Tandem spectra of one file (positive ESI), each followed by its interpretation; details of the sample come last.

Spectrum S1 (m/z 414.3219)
85.029(100) [C4H5O2+]; 414.322(38) [C23H44NO5+ precursor];
60.081(22) [C3H10N+]; 118.087(22) [C5H12NO2+];
221.154(13) [C14H21O2+]; 95.086(8) [C7H11+];
81.070(7) [C6H9+]; 119.086(7) [C9H11+];
175.149(6) [C13H19+]; 185.133(6) [C14H17+];
69.070(6) [C5H9+]; 145.134(6);
203.144(6) [C14H19O+]; 93.070(5) [C7H9+];
86.097(5) [C5H12N+]; 121.102(5);
83.086(5) [C6H11+]; 144.102(5) [C7H14NO2+];
109.102(5) [C8H13+]; 161.133(5) [C12H17+];
67.055(4) [C5H7+]; 107.086(4) [C8H11+];
86.032(4); 133.102(4);
137.097(4); 147.117(4);
105.070(3); 97.101(3);
135.117(3); 128.107(3);
159.117(3); 55.055(3);
355.264(3); 123.081(2);
79.055(2); 70.066(2)
Assignment: Level 3: CAR 16:1;O | C23H43NO5 | [M+H]+. It comes off at 4.1 min.

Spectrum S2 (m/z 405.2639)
105.070(100) [C8H9+]; 95.086(62) [C7H11+];
341.248(57); 387.254(55) [C24H35O4+];
369.243(51) [C24H33O3+]; 107.086(50) [C8H11+];
93.070(47) [C7H9+]; 81.070(45) [C6H9+];
145.102(44) [C11H13+]; 133.102(40) [C10H13+];
159.117(39) [C12H15+]; 351.233(39) [C24H31O2+];
147.117(38) [C11H15+]; 137.046(37);
109.102(37) [C8H13+]; 135.117(36) [C10H15+];
121.102(35); 119.086(33) [C9H11+];
157.101(31) [C12H13+]; 353.248(28);
163.112(24) [C11H15O+]; 323.237(24) [C23H31O+];
171.117(23) [C13H15+]; 131.086(22) [C10H11+];
97.065(22) [C6H9O+]; 175.112(22) [C12H15O+];
95.049(21) [C6H7O+]; 185.133(21) [C14H17+];
67.055(20) [C5H7+]; 359.259(20);
149.133(20) [C11H17+]; 173.133(20) [C13H17+];
199.149(20) [C15H19+]; 177.128(19);
161.133(18) [C12H17+]; 342.251(18)
Assignment: Level 3: related to the [M+H-H2O]+ ion of cholic acid, CC(CCC(=O)O)C1CCC2C3C(O)CC4CC(O)CCC4(C)C3CC(O)C12C, with +O -H2 (+13.9793 Da). 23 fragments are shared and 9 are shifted. Ion formula C24H37O5+. The scaffold is a hypothesis. It comes off at 4.1 min.

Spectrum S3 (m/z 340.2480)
322.238(100) [C19H32NO3+]; 109.065(45) [C7H9O+];
323.241(23); 81.070(20) [C6H9+];
95.086(19) [C7H11+]; 340.248(18) [C19H34NO4+ precursor];
85.029(17) [C4H5O2+]; 121.102(15);
111.081(14) [C7H11O+]; 109.101(14) [C8H13+];
69.070(12) [C5H9+]; 93.070(11) [C7H9+];
95.049(11) [C6H7O+]; 107.086(10) [C8H11+];
83.086(8) [C6H11+]; 123.117(8) [C9H15+];
149.133(6) [C11H17+]; 85.065(6) [C5H9O+];
67.055(6) [C5H7+]; 133.102(6) [C10H13+];
149.096(6) [C10H13O+]; 137.133(6) [C10H17+];
135.117(6) [C10H15+]; 105.070(5) [C8H9+];
147.117(5) [C11H15+]; 119.086(5) [C9H11+];
79.054(5) [C6H7+]; 137.097(5) [C9H13O+];
97.101(5) [C7H13+]; 145.102(5) [C11H13+];
55.055(4) [C4H7+]; 57.070(4) [C4H9+];
305.249(4); 159.117(4);
127.076(4); 97.065(4)
Assignment: Likely formula C19H33NO4 ([M+H]+, ion C19H34NO4+). Confidence 0.89. It comes off at 4.1 min.

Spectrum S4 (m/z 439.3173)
84.081(100) [C5H10N+]; 439.318(26) [C24H43N2O5+ precursor];
95.086(15) [C7H11+]; 278.212(14) [C17H28NO2+];
109.102(13) [C8H13+]; 81.070(12) [C6H9+];
121.102(10); 393.312(10) [C23H41N2O3+];
107.086(9) [C8H11+]; 119.086(9) [C9H11+];
145.102(9) [C11H13+]; 133.102(8) [C10H13+];
149.096(8) [C10H13O+]; 147.117(8) [C11H15+];
135.117(8) [C10H15+]; 159.117(7) [C12H15+];
105.070(7) [C8H9+]; 263.082(7);
161.133(7) [C12H17+]; 93.070(6) [C7H9+];
85.084(6); 173.133(6) [C13H17+];
187.149(6) [C14H19+]; 131.086(6) [C10H11+];
309.087(5); 149.133(5) [C11H17+];
157.102(5) [C12H13+]; 175.149(5) [C13H19+];
189.165(5) [C14H21+]; 168.102(5) [C9H14NO2+];
189.128(4) [C13H17O+]; 69.070(4) [C5H9+];
310.238(4) [C18H32NO3+]; 111.081(4);
67.055(4); 123.117(4)
Assignment: The ion is best explained as C24H43N2O5+. It comes off at 4.2 min.

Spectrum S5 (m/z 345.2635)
121.102(100); 81.070(97) [C6H9+];
95.086(86) [C7H11+]; 135.117(72) [C10H15+];
275.201(62) [C18H27O2+]; 93.070(59) [C7H9+];
67.055(57) [C5H7+]; 109.101(53) [C8H13+];
107.086(48) [C8H11+]; 277.217(41) [C18H29O2+];
69.070(32) [C5H9+]; 133.102(30) [C10H13+];
147.117(27) [C11H15+]; 139.112(26) [C9H15O+];
149.133(26) [C11H17+]; 293.211(26) [C18H29O3+];
119.086(26) [C9H11+]; 99.081(25) [C6H11O+];
71.049(25) [C4H7O+]; 85.065(25) [C5H9O+];
97.101(25) [C7H13+]; 79.054(24) [C6H7+];
259.206(22) [C18H27O+]; 145.102(22) [C11H13+];
159.117(22) [C12H15+]; 123.117(21) [C9H15+];
83.086(21) [C6H11+]; 131.086(21) [C10H11+];
125.097(20) [C8H13O+]; 149.096(18) [C10H13O+];
91.054(18) [C7H7+]; 279.232(17) [C18H31O2+];
105.070(17) [C8H9+]; 97.065(17) [C6H9O+];
161.133(16) [C12H17+]; 173.133(16) [C13H17+]
Assignment: Likely formula C19H36O5 ([M+H]+, ion C19H37O5+). Confidence 0.98. It comes off at 4.2 min.

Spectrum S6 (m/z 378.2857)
275.201(100) [C18H27O2+]; 293.211(56) [C18H29O3+];
307.227(50) [C19H31O3+]; 81.070(35) [C6H9+];
95.086(27) [C7H11+]; 109.101(25) [C8H13+];
325.238(24) [C19H33O4+]; 276.204(24);
257.190(21); 289.216(21) [C19H29O2+];
121.102(21); 133.102(20) [C10H13+];
93.070(19) [C7H9+]; 145.102(18) [C11H13+];
107.086(18) [C8H11+]; 67.055(17) [C5H7+];
119.086(16) [C9H11+]; 147.117(16) [C11H15+];
149.097(16) [C10H13O+]; 173.133(14) [C13H17+];
173.118(14) [C9H17O3+]; 69.070(14) [C5H9+];
159.117(14) [C12H15+]; 131.086(14) [C10H11+];
239.180(13); 105.070(12) [C8H9+];
294.215(12); 135.117(12) [C10H15+];
79.054(11) [C6H7+]; 171.117(10) [C13H15+];
91.054(10) [C7H7+]; 308.231(10);
177.128(10) [C12H17O+]; 343.173(9);
97.101(9) [C7H13+]; 161.133(9) [C12H17+]
Assignment: Likely formula C19H36O6 ([M+NH4]+, ion C19H40NO6+). Confidence 0.97. It comes off at 4.2 min.

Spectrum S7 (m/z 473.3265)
149.096(100) [C10H13O+]; 187.149(50) [C14H19+];
185.133(47); 95.086(46) [C7H11+];
173.133(45) [C13H17+]; 161.133(40) [C12H17+];
119.086(39) [C9H11+]; 135.117(38) [C10H15+];
107.086(37) [C8H11+]; 145.102(37) [C11H13+];
159.117(37) [C12H15+]; 175.149(36) [C13H19+];
109.102(35) [C8H13+]; 191.144(35) [C13H19O+];
81.070(33) [C6H9+]; 121.102(31);
427.321(31) [C28H43O3+]; 147.117(31) [C11H15+];
133.102(28) [C10H13+]; 217.159(27) [C15H21O+];
233.154(27); 199.149(27) [C15H19+];
409.311(24) [C28H41O2+]; 149.133(24) [C11H17+];
201.165(22) [C15H21+]; 105.070(21) [C8H9+];
93.070(20) [C7H9+]; 163.148(20) [C12H19+];
85.029(20); 131.086(20) [C10H11+];
455.316(19) [C29H43O4+]; 189.128(18) [C13H17O+];
171.117(18) [C13H15+]; 473.327(17) [C29H45O5+ precursor];
157.101(16) [C12H13+]; 114.067(16)
Assignment: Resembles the [M+H-H2O]+ spectrum of Asiatic Acid (CC1CCC2(C(=O)O)CCC3(C)C(=CCC4C5(C)CC(O)C(O)C(C)(CO)C5CCC43C)C2C1C, m/z 471.3469); the precursor differs by +O -CH2. (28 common, 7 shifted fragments) That gives C29H45O5+. The scaffold is a hypothesis. It comes off at 4.2 min.

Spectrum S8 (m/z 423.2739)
405.264(100) [C24H37O5+]; 95.086(32) [C7H11+];
406.267(29); 93.070(27) [C7H9+];
341.248(26) [C23H33O2+]; 81.070(22) [C6H9+];
130.066(22); 145.102(22) [C11H13+];
121.102(19); 107.086(19) [C8H11+];
109.101(18) [C8H13+]; 351.232(16) [C24H31O2+];
147.117(16) [C11H15+]; 105.070(15) [C8H9+];
159.117(15) [C12H15+]; 133.102(14) [C10H13+];
323.237(14) [C23H31O+]; 135.117(14) [C10H15+];
119.086(13) [C9H11+]; 168.102(11);
131.086(11) [C10H11+]; 67.055(11) [C5H7+];
161.133(10) [C12H17+]; 423.274(10) [C24H39O6+ precursor];
131.069(9); 149.133(9) [C11H17+];
369.243(9) [C24H33O3+]; 199.149(9) [C15H19+];
173.133(8) [C13H17+]; 123.117(7) [C9H15+];
342.252(7); 213.164(7) [C16H21+];
305.227(7) [C23H29+]; 371.258(7);
177.128(7) [C12H17O+]; 201.165(7) [C15H21+]
Assignment: Ion formula C24H39O6+; adduct and structure open. Confidence 0.97. It comes off at 4.2 min.

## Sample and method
Species: Mus musculus
Mass spectrometer: Q-Exactive
Study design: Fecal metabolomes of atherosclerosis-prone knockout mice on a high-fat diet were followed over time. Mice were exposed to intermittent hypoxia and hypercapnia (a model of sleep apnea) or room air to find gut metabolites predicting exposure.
Material: feces
Project: assorted dataset
Tags: hypoxia atherosclerosis sleep apnea
